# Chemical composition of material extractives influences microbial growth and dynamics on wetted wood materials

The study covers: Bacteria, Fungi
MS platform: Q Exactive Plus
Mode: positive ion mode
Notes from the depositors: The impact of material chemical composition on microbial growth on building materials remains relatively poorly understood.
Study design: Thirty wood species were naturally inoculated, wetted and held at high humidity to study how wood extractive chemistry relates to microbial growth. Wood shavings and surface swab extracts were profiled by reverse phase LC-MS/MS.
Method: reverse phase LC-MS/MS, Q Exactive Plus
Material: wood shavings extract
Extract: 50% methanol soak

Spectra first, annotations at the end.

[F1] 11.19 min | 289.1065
strong (>30%): 171.0802 [C12H11O+] 183.0804 [C13H11O+] 185.0957 [C13H13O+] 187.0388 [C11H7O3+] 195.0799 [C14H11O+ (C2H6O4 lost)] 211.0750 [C14H11O2+ (C2H6O3 lost)] 213.0906 [C14H13O2+ (C2H4O3 lost)] 215.0336 [C12H7O4+ (C4H10O lost)] 239.0701 [C15H11O3+ (CH6O2 lost)] 257.0805 [C15H13O4+ (CH4O lost)]
medium (5-30%): 75.0261 121.0651 [C8H9O+] 131.0494 [C9H7O+] 149.0236 [C8H5O3+] 149.0594 [C9H9O2+] 155.0853 [C12H11+] 157.1012 [C12H13+] 159.0441 [C10H7O2+] 165.0704 [C13H9+] 167.0846 [C13H11+] 177.0547 [C10H9O3+] 201.0553 [C12H9O3+ (C4H8O2 lost)] 212.0796 214.0937 219.0649 [C12H11O4+ (C4H6O lost)] 229.0858 [C14H13O3+ (C2H4O2 lost)] 243.1007 [C15H15O3+ (CH2O2 lost)] 271.0970 [C16H15O4+ (H2O lost)]
[F2] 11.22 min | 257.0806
strong (>30%): 201.0544 [C12H9O3+ (C3H4O lost)] 239.0696 [C15H11O3+ (H2O lost)] 257.0802 [precursor]
medium (5-30%): 133.0284 [C8H5O2+] 167.0855 [C13H11+ (C2H2O4 lost)] 171.0798 [C12H11O+ (C3H2O3 lost)] 173.0591 [C11H9O2+ (C4H4O2 lost)] 183.0808 [C13H11O+ (C2H2O3 lost)] 185.0959 [C13H13O+ (C2O3 lost)] 187.0388 [C11H7O3+ (C4H6O lost)] 195.0809 [C14H11O+ (CH2O3 lost)] 201.0187 211.0390 [C13H7O3+ (C2H6O lost)] 211.0752 [C14H11O2+ (CH2O2 lost)] 213.0912 [C14H13O2+ (CO2 lost)] 215.0343 [C12H7O4+ (C3H6 lost)] 219.0280 225.0908
weak (<5%): 75.0257 137.0234 [C7H5O3+] 147.0442 [C9H7O2+] 159.0443 [C10H7O2+ (C5H6O2 lost)] 163.0756 165.0699 [C13H9+ (C2H4O4 lost)] 197.0595 [C13H9O2+ (C2H4O2 lost)] 210.0907 215.0695 [C13H11O3+ (C2H2O lost)] 229.0861 [C14H13O3+ (CO lost)]
[F3] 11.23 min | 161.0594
strong (>30%): 103.0541 [C8H7+ (C2H2O2 lost)] 131.0490 [C9H7O+ (CH2O lost)]
medium (5-30%): 75.0260 92.0524 118.0317 132.0523 133.0647 [C9H9O+ (CO lost)] 161.0596 [precursor]
weak (<5%): 136.0422
[F4] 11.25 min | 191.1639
strong (>30%): 59.0494 [C3H7O+] 149.0233
medium (5-30%): 57.0701 [C4H9+] 73.0646 [C4H9O+] 101.0596 [C5H9O2+ (C5H14O lost)] 150.0265
weak (<5%): 117.0368 119.0489 124.9800 149.9310 163.0752 173.0736
[F5] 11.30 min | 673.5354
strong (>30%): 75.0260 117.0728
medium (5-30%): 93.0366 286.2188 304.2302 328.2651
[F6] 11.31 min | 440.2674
strong (>30%): 57.0701 [C4H9+] 71.0855 [C5H11+] 99.0075 [C4H3O3+] 180.9801 [C4H5O6S+]
medium (5-30%): 101.0231 [C4H5O3+] 149.0239 198.9912 [C4H7O7S+]
weak (<5%): 80.0797 80.0844 117.0187 [C4H5O4+] 341.3805 358.1525 395.1298
[F7] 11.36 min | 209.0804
strong (>30%): 55.0182 [C3H3O+] 59.0494 145.0281 [C9H5O2+ (C2H8O2 lost)] 149.0598 [C9H9O2+ (C2H4O2 lost)] 177.0544 [C10H9O3+ (CH4O lost)] 191.0701 [C11H11O3+ (H2O lost)] 209.0813 [precursor]
medium (5-30%): 73.0646 84.9598 93.0694 [C7H9+] 101.0597 103.0542 [C8H7+] 107.0487 [C7H7O+] 121.0646 [C8H9O+ (C3H4O3 lost)] 125.0599 131.0490 [C9H7O+ (C2H6O3 lost)] 148.0523 153.0547 [C8H9O3+ (C3H4O lost)] 163.0386 163.0756 181.0853 192.0739
weak (<5%): 78.9838 80.9315 117.0335 [C8H5O+ (C3H8O3 lost)] 117.9593 176.0460 184.1697
[F8] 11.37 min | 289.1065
strong (>30%): 159.0443 [C10H7O2+] 183.0804 [C13H11O+] 185.0957 [C13H13O+] 187.0386 [C11H7O3+] 195.0806 [C14H11O+ (C2H6O4 lost)] 211.0752 [C14H11O2+ (C2H6O3 lost)] 213.0907 [C14H13O2+ (C2H4O3 lost)] 215.0340 [C12H7O4+ (C4H10O lost)] 239.0694 [C15H11O3+ (CH6O2 lost)] 257.0818 [C15H13O4+ (CH4O lost)]
medium (5-30%): 113.0601 [C6H9O2+] 121.0644 [C8H9O+] 131.0489 [C9H7O+] 146.8368 155.0858 [C12H11+] 157.1010 [C12H13+] 165.0697 [C13H9+] 167.0860 [C13H11+] 171.0805 [C12H11O+] 177.0548 [C10H9O3+] 184.0853 214.0949 221.0602 [C15H9O2+ (CH8O3 lost)] 243.1015 [C15H15O3+ (CH2O2 lost)] 271.0962 [C16H15O4+ (H2O lost)]
weak (<5%): 95.0490 [C6H7O+] 139.8145 197.0960 [C14H13O+ (C2H4O4 lost)]
[F9] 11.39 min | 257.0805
strong (>30%): 239.0699 [C15H11O3+ (H2O lost)] 257.0802 [precursor]
medium (5-30%): 137.0231 [C7H5O3+] 187.0393 [C11H7O3+ (C4H6O lost)] 201.0180 201.0546 [C12H9O3+ (C3H4O lost)] 211.0389 [C13H7O3+ (C2H6O lost)] 211.0740 [C14H11O2+ (CH2O2 lost)] 215.0335 [C12H7O4+ (C3H6 lost)] 219.0283 225.0911
weak (<5%): 67.0542 [C5H7+] 86.0940 89.0601 105.0330 [C7H5O+] 133.0276 [C8H5O2+] 147.0435 [C9H7O2+] 159.0438 [C10H7O2+ (C5H6O2 lost)] 167.0847 [C13H11+ (C2H2O4 lost)] 171.0790 [C12H11O+ (C3H2O3 lost)] 183.0803 [C13H11O+ (C2H2O3 lost)] 185.0950 [C13H13O+ (C2O3 lost)] 195.0799 [C14H11O+ (CH2O3 lost)] 210.0910 213.0910 [C14H13O2+ (CO2 lost)]
[F10] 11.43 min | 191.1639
strong (>30%): 59.0493 [C3H7O+]
medium (5-30%): 57.0701 [C4H9+] 73.0645 [C4H9O+] 101.0593 [C5H9O2+ (C5H14O lost)] 117.0365 149.0237 150.0264
weak (<5%): 83.9485 105.9534 108.9039 149.9305 169.1781
[F11] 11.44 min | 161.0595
strong (>30%): 103.0540 [C8H7+ (C2H2O2 lost)] 131.0489 [C9H7O+ (CH2O lost)]
medium (5-30%): 75.0260 92.0525 118.0313 132.0524 161.0593 [precursor]
weak (<5%): 104.0574 114.0911 133.0641
[F12] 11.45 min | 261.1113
strong (>30%): 75.0258 187.0387 [C11H7O3+ (C4H10O lost)]
medium (5-30%): 133.0289 [C8H5O2+] 201.0538 [C12H9O3+ (C3H8O lost)] 225.0909 [C15H13O2+ (2 H2O lost)] 243.1010 [C15H15O3+ (H2O lost)]
[F13] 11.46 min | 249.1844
strong (>30%): 161.0958 [C11H13O+ (C5H12O lost)]
medium (5-30%): 118.0773 235.0214
weak (<5%): 127.9013 133.1006 135.9099 157.8498 160.1248 161.0753 176.1200
[F14] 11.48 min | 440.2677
strong (>30%): 71.0854 [C5H11+] 99.0075 [C4H3O3+] 180.9799 [C4H5O6S+]
medium (5-30%): 57.0701 [C4H9+] 101.0231 [C4H5O3+] 117.0183 [C4H5O4+] 198.9908 [C4H7O7S+]
weak (<5%): 68.8781 73.0284 117.1362 339.9345
[F15] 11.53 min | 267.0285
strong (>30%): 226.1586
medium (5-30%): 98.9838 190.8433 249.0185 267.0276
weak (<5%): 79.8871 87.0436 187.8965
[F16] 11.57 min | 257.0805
strong (>30%): 239.0696 [C15H11O3+ (H2O lost)] 257.0806 [precursor]
medium (5-30%): 133.0287 [C8H5O2+] 137.0237 [C7H5O3+] 171.0802 [C12H11O+ (C3H2O3 lost)] 187.0392 [C11H7O3+ (C4H6O lost)] 195.0813 [C14H11O+ (CH2O3 lost)] 201.0178 201.0549 [C12H9O3+ (C3H4O lost)] 210.0924 211.0390 [C13H7O3+ (C2H6O lost)] 211.0752 [C14H11O2+ (CH2O2 lost)] 213.0907 [C14H13O2+ (CO2 lost)] 215.0334 [C12H7O4+ (C3H6 lost)] 219.0288 225.0916
weak (<5%): 61.0344 122.0152 136.9777 147.0443 [C9H7O2+] 183.0794 [C13H11O+ (C2H2O3 lost)] 249.7658
[F17] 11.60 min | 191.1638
strong (>30%): 59.0493 [C3H7O+] 149.0232
medium (5-30%): 57.0699 [C4H9+] 73.0647 [C4H9O+] 101.0596 [C5H9O2+ (C5H14O lost)] 117.0367 149.9304 150.0266
weak (<5%): 56.8913 60.0525 80.0122 108.9041 119.0493
[F18] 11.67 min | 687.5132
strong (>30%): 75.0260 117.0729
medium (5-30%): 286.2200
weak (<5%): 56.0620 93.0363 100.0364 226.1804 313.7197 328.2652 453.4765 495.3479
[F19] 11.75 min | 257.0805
strong (>30%): 239.0697 [C15H11O3+ (H2O lost)] 257.0801 [precursor]
medium (5-30%): 133.0283 [C8H5O2+] 137.0233 [C7H5O3+] 183.0800 [C13H11O+ (C2H2O3 lost)] 187.0387 [C11H7O3+ (C4H6O lost)] 195.0811 [C14H11O+ (CH2O3 lost)] 201.0178 201.0537 [C12H9O3+ (C3H4O lost)] 211.0381 [C13H7O3+ (C2H6O lost)] 211.0753 [C14H11O2+ (CH2O2 lost)] 213.0907 [C14H13O2+ (CO2 lost)] 215.0326 [C12H7O4+ (C3H6 lost)] 219.0284
weak (<5%): 52.9296 80.0200 114.8790 236.2612
[F20] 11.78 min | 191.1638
strong (>30%): 59.0493 [C3H7O+]
medium (5-30%): 57.0699 [C4H9+] 73.0646 [C4H9O+] 101.0596 [C5H9O2+ (C5H14O lost)] 108.9039 149.0232 149.9304 150.0267
weak (<5%): 75.0259 105.9532 117.0366 135.1229
[F21] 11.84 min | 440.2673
strong (>30%): 57.0701 [C4H9+] 71.0854 [C5H11+] 99.0075 [C4H3O3+] 180.9795 [C4H5O6S+]
medium (5-30%): 101.0233 [C4H5O3+] 117.0181 [C4H5O4+] 129.1401 150.0883 198.9911 [C4H7O7S+]
weak (<5%): 80.0905 121.0381 147.9457
[F22] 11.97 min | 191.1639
strong (>30%): 59.0493 [C3H7O+]
medium (5-30%): 57.0701 [C4H9+] 70.9115 73.0646 [C4H9O+] 101.0595 [C5H9O2+ (C5H14O lost)] 105.9539 105.9625 108.9040 117.0366 119.0494 149.0234 149.9310 150.0269
weak (<5%): 60.0712

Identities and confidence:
F1 (289.1065): Likely formula C16H16O5 ([M+H]+, ion C16H17O5+).
F2 (257.0806): Ion formula C15H13O4+; adduct and structure open.
F3 (161.0594): Ion formula C10H9O2+; adduct and structure open.
F4 (191.1639): Likely formula C10H22O3 ([M+H]+, ion C10H23O3+).
Candidates for C10H22O3 [M+H]+, with the chance of each: 1-(1-butoxypropan-2-yloxy)propan-2-ol, CCCCOCC(C)OCC(C)O, p=0.17 | 3-(3-butoxypropoxy)propan-1-ol, CCCCOCCCOCCCO (in silico), p=0.03 | other, p=0.80
F5 (673.5354): Unknown.
F6 (440.2674): C20H38O7S, [M+NH4]+: Docusate or an isomer (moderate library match). S(=O)(=O)(O)C(CC(=O)OCC(CC)CCCC)C(=O)OCC(CC)CCCC
F7 (209.0804): [M+H]+ of C11H12O4. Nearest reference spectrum Sinapaldehyde, COc1cc(C=CC=O)cc(OC)c1O; the fit is partial, so an isomer is as likely.
F8 (289.1065): Likely formula C16H16O5 ([M+H]+, ion C16H17O5+).
F9 (257.0805): Ion formula C15H13O4+; adduct and structure open.
F10 (191.1639): Likely formula C10H22O3 ([M+H]+, ion C10H23O3+). Likely class: Organooxygen compounds.
Candidates for C10H22O3 [M+H]+, with the chance of each: 1-(1-butoxypropan-2-yloxy)propan-2-ol, CCCCOCC(C)OCC(C)O, p=0.17 | 3-(3-butoxypropoxy)propan-1-ol, CCCCOCCCOCCCO (in silico), p=0.03 | other, p=0.80
F11 (161.0595): Ion formula C10H9O2+; adduct and structure open.
F12 (261.1113): Likely formula C15H16O4 ([M+H]+, ion C15H17O4+).
F13 (249.1844): Ion formula C16H25O2+; adduct and structure open. Possibly formed in the source.
F14 (440.2677): [M+NH4]+ of C20H38O7S. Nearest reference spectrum Docusate, CCCCC(CC)COC(=O)CC(C(=O)OCC(CC)CCCC)S(=O)(=O)O; the fit is partial, so an isomer is as likely.
F15 (267.0285): Unassigned.
F16 (257.0805): Ion formula C15H13O4+; adduct and structure open.
F17 (191.1638): Likely formula C10H22O3 ([M+H]+, ion C10H23O3+).
Candidates for C10H22O3 [M+H]+, with the chance of each: 1-(1-butoxypropan-2-yloxy)propan-2-ol, CCCCOCC(C)OCC(C)O, p=0.17 | 3-(3-butoxypropoxy)propan-1-ol, CCCCOCCCOCCCO (in silico), p=0.03 | other, p=0.80
F18 (687.5132): Unassigned.
F19 (257.0805): Ion formula C15H13O4+; adduct and structure open.
F20 (191.1638): Likely formula C10H22O3 ([M+H]+, ion C10H23O3+).
Candidates for C10H22O3 [M+H]+, with the chance of each: 1-(1-butoxypropan-2-yloxy)propan-2-ol, CCCCOCC(C)OCC(C)O, p=0.17 | 3-(3-butoxypropoxy)propan-1-ol, CCCCOCCCOCCCO (in silico), p=0.03 | other, p=0.80
F21 (440.2673): Formula C20H38O7S, ion [M+NH4]+. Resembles Docusate (CCCCC(CC)COC(=O)CC(C(=O)OCC(CC)CCCC)S(=O)(=O)O) but not peak for peak; possibly an isomer.
F22 (191.1639): Likely formula C10H22O3 ([M+H]+, ion C10H23O3+).
Candidates for C10H22O3 [M+H]+, with the chance of each: 1-(1-butoxypropan-2-yloxy)propan-2-ol, CCCCOCC(C)OCC(C)O, p=0.17 | 3-(3-butoxypropoxy)propan-1-ol, CCCCOCCCOCCCO (in silico), p=0.03 | other, p=0.80
